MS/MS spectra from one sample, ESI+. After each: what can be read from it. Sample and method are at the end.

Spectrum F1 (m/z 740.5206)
55.055=13.3 = C4H7+
57.070=39.2 = C4H9+
59.050=90.5 = C3H7O+
67.055=23.8 = C5H7+
69.070=21.5 = C5H9+
71.086=16.6 = C5H11+
73.029=14.8 = C3H5O2+
79.055=16.3 = C6H7+
81.070=33.7 = C6H9+
83.086=16.0 = C6H11+
85.101=12.6 = C6H13+
86.097=9.3 = C5H12N+
87.044=16.7 = C4H7O2+
89.060=100.0
91.054=17.1 = C7H7+
93.070=13.9 = C7H9+
95.086=32.4 = C7H11+
97.101=9.7 = C7H13+
101.060=20.7 = C5H9O2+
101.096=8.0 = C6H13O+
103.075=21.3 = C5H11O2+
105.070=14.9 = C8H9+
107.086=7.7 = C8H11+
109.101=12.5 = C8H13+
119.086=13.0 = C9H11+
121.101=9.4 = C9H13+
123.117=8.3 = C9H15+
129.091=8.2 = C7H13O2+
133.086=37.5
133.101=11.8 = C10H13+
147.102=17.9 = C7H15O3+
184.074=59.9 = C5H15NO4P+
203.180=8.1 = C15H23+
313.274=40.8 = C19H37O3+
314.278=13.0
599.506=8.0 = C39H67O4+
Annotation?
Precursor ion composition C41H75NO8P+; no structure assigned. RT = 7.2 min

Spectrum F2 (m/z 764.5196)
55.055=7.7 = C4H7+
57.070=27.0 = C4H9+
59.050=10.8 = C3H7O+
67.055=26.2 = C5H7+
69.070=10.0 = C5H9+
71.086=19.7 = C5H11+
79.054=19.6 = C6H7+
81.070=24.5 = C6H9+
83.086=11.8 = C6H11+
85.101=13.2 = C6H13+
86.097=22.4 = C5H12N+
89.060=10.1
91.054=22.6 = C7H7+
93.070=17.2 = C7H9+
95.086=29.8 = C7H11+
97.101=5.3 = C7H13+
105.070=14.0 = C8H9+
107.086=7.7 = C8H11+
109.101=14.6 = C8H13+
117.070=10.2 = C9H9+
119.086=11.4 = C9H11+
120.966=4.9
121.101=6.5 = C9H13+
123.117=5.9 = C9H15+
125.000=5.6 = C2H6O4P+
129.070=4.2 = C10H9+
131.086=15.2 = C10H11+
133.102=6.3 = C10H13+
145.101=5.9 = C11H13+
146.982=21.0
159.117=4.2 = C12H15+
164.008=6.9
184.074=100.0 = C5H15NO4P+
185.077=4.3
313.274=5.5 = C19H37O3+
623.504=8.1 = C41H67O4+
Identity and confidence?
Composition C43H75NO8P+; not identified further. Class: Glycerophospholipids. RT = 6.9 min

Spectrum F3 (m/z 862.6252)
82.065=2.3 = C5H8N+
93.070=2.1 = C7H9+
252.269=10.0 = C17H34N+
264.269=100.0 = C18H34N+
265.272=20.8
282.279=9.9 = C18H36NO+
283.284=2.6
520.511=6.0 = C34H66NO2+
521.514=3.1
Annotation?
C46H87NO13, [M+H]+: Hex2Cer 18:1;O2/16:0 or an isomer (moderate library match). Compound class: dihexosylceramide. RT = 7.8 min

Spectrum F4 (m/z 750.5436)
55.055=11.9 = C4H7+
57.070=12.1 = C4H9+
67.055=42.5 = C5H7+
69.070=19.0 = C5H9+
79.054=34.2 = C6H7+
81.070=46.9 = C6H9+
83.086=13.2 = C6H11+
86.097=16.4 = C5H12N+
89.060=12.1
91.054=36.3 = C7H7+
93.070=31.3 = C7H9+
95.086=42.9 = C7H11+
97.065=12.9 = C6H9O+
105.070=28.4 = C8H9+
107.086=22.0 = C8H11+
109.101=19.2 = C8H13+
117.070=15.3 = C9H9+
119.086=35.4 = C9H11+
121.101=24.3 = C9H13+
129.055=14.9 = C6H9O3+
131.086=16.7 = C10H11+
133.102=25.2 = C10H13+
135.117=11.5 = C10H15+
145.101=10.4 = C11H13+
146.982=18.1
147.117=13.7 = C11H15+
157.101=10.8 = C12H13+
184.074=9.2 = C5H15NO4P+
203.180=22.8 = C15H23+
269.227=11.6 = C20H29+
292.300=18.4 = C20H38N+
361.274=100.0 = C23H37O3+
362.277=27.4
387.290=16.5 = C25H39O3+
390.277=49.7 = C20H41NO4P+
391.280=12.4
What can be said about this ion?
Composition C43H77NO7P+; not identified further. Class: Glycerophospholipids. RT = 7.0 min

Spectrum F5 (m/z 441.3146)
57.070=6.6 = C4H9+
59.078=2.2
67.055=2.5
69.070=10.6 = C5H9+
70.065=49.6 = C4H8N+
81.070=3.7
83.086=4.2 = C6H11+
85.101=3.5
90.977=33.7
95.086=3.4
97.101=4.2 = C7H13+
99.081=3.2
116.053=12.7 = C5H10NS+
116.071=100.0 = C5H10NO2+
117.074=5.3
124.076=7.5 = C7H10NO+
156.048=20.8 = C7H10NOS+
158.964=14.4
170.081=3.8
200.038=5.4 = C8H10NO3S+
202.054=11.0 = C8H12NO3S+
240.269=22.8 = C16H34N+
275.274=3.1
281.229=3.6
298.256=51.7 = C18H36NS+
299.260=5.8
424.289=7.8 = C24H42NO3S+ (NH3 lost)
441.315=50.7 = C24H45N2O3S+ precursor
Best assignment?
Formula C24H44N2O3S ([M+H]+), rings plus double bonds: 4. No structure assigned. RT = 6.7 min

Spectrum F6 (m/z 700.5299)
55.055=15.1 = C4H7+
67.055=18.8 = C5H7+
69.070=21.5 = C5H9+
79.055=8.2 = C6H7+
81.070=37.5 = C6H9+
83.086=11.3 = C6H11+
91.054=8.2 = C7H7+
91.889=8.0
93.070=11.9 = C7H9+
94.882=4.5
95.086=32.6 = C7H11+
97.101=11.9 = C7H13+
107.086=7.0 = C8H11+
109.101=14.3 = C8H13+
121.101=7.7 = C9H13+
123.117=6.4 = C9H15+
133.102=6.8 = C10H13+
147.089=5.0
149.133=5.0 = C11H17+
158.965=5.2
183.797=5.1
184.073=29.7 = C5H15NO4P+
188.057=4.6
193.888=5.1
235.170=4.7 = C15H23O2+
248.758=4.5
264.268=5.9 = C18H34N+
266.285=18.6 = C18H36N+
279.270=6.9
337.274=100.0 = C21H37O3+
338.277=25.8
364.262=30.4 = C18H39NO4P+
365.265=7.2
430.237=6.0 = C21H37NO6P+
516.771=5.0
618.302=5.6
Annotation?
Composition C39H75NO7P+; not identified further. Class: Glycerophospholipids. RT = 8.4 min

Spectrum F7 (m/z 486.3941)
55.055=6.9 = C4H7+
57.070=16.1 = C4H9+
58.003=6.3
69.070=28.2 = C5H9+
81.070=17.6 = C6H9+
83.086=12.5 = C6H11+
91.887=8.7
95.086=8.8 = C7H11+
100.949=6.7
101.102=6.5
107.086=8.8 = C8H11+
109.101=10.5 = C8H13+
113.845=8.3
137.060=9.2 = C8H9O2+
138.092=35.1 = C8H12NO+
139.076=19.3 = C8H11O2+
162.172=7.1
164.071=47.1 = C9H10NO2+
177.091=12.4 = C11H13O2+
180.102=40.4 = C10H14NO2+
181.106=11.3
203.107=13.0 = C13H15O2+
317.240=7.4
427.357=28.7 = C29H47O2+ (C2H5NO lost)
428.361=10.3
444.384=100.0 = C29H50NO2+ (C2H2O lost)
445.387=23.8
Identity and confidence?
Composition C31H52NO3+; not identified further. RT = 8.0 min

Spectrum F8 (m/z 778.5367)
55.055=2.5
60.081=2.3
67.055=6.2 = C5H7+
69.070=3.7
71.073=3.0
81.070=8.1 = C6H9+
83.086=3.2
86.097=45.2 = C5H12N+
87.100=2.1
89.060=2.2
93.070=3.4
95.086=5.8 = C7H11+
109.101=3.3
121.101=2.7
125.000=5.6
146.982=68.8 = C2H5NaO4P+
184.074=100.0
Which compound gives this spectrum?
Composition C42H78NNaO8P+; not identified further. Class: Glycerophospholipids. RT = 7.3 min

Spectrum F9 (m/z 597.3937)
59.050=11.3 = C3H7O+
67.055=8.4 = C5H7+
81.070=10.0 = C6H9+
89.060=7.9
91.054=6.3 = C7H7+
93.070=12.8 = C7H9+
95.049=5.7 = C6H7O+
95.086=9.0 = C7H11+
105.070=10.0 = C8H9+
107.086=27.2 = C8H11+
109.101=24.4 = C8H13+
111.081=8.8 = C7H11O+
119.086=28.8 = C9H11+
121.101=8.0 = C9H13+
123.081=6.5 = C8H11O+
125.096=6.5 = C8H13O+
131.086=10.0 = C10H11+
133.065=10.4 = C9H9O+
133.102=15.1 = C10H13+
135.081=16.5 = C9H11O+
135.117=11.2 = C10H15+
137.096=6.0 = C9H13O+
145.102=17.3 = C11H13+
147.117=100.0 = C11H15+
148.120=9.6
157.101=16.5 = C12H13+
159.117=15.9 = C12H15+
161.133=10.3 = C12H17+
169.101=7.1 = C13H13+
171.117=9.5 = C13H15+
173.133=28.7 = C13H17+
183.117=6.5 = C14H15+
185.133=9.0 = C14H17+
197.134=9.7 = C15H17+
201.128=10.1 = C14H17O+
209.133=6.0 = C16H17+
Identity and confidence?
Composition C40H53O4+; not identified further. Class: Prenol lipids. RT = 7.0 min

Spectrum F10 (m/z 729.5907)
57.070=2.5
59.050=8.9 = C3H7O+
60.081=2.3
73.029=2.0
86.097=13.7 = C5H12N+
87.044=2.4
89.060=12.6
103.076=3.2
125.000=3.2
133.086=3.8
146.982=6.9
184.074=100.0 = C5H15NO4P+
185.077=3.7
Which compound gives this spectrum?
[M+H]+ of SM 36:2;O2, C41H81N2O6P. RT = 7.3 min

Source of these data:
Source: Homo sapiens
Acquired on: Q Exactive
Study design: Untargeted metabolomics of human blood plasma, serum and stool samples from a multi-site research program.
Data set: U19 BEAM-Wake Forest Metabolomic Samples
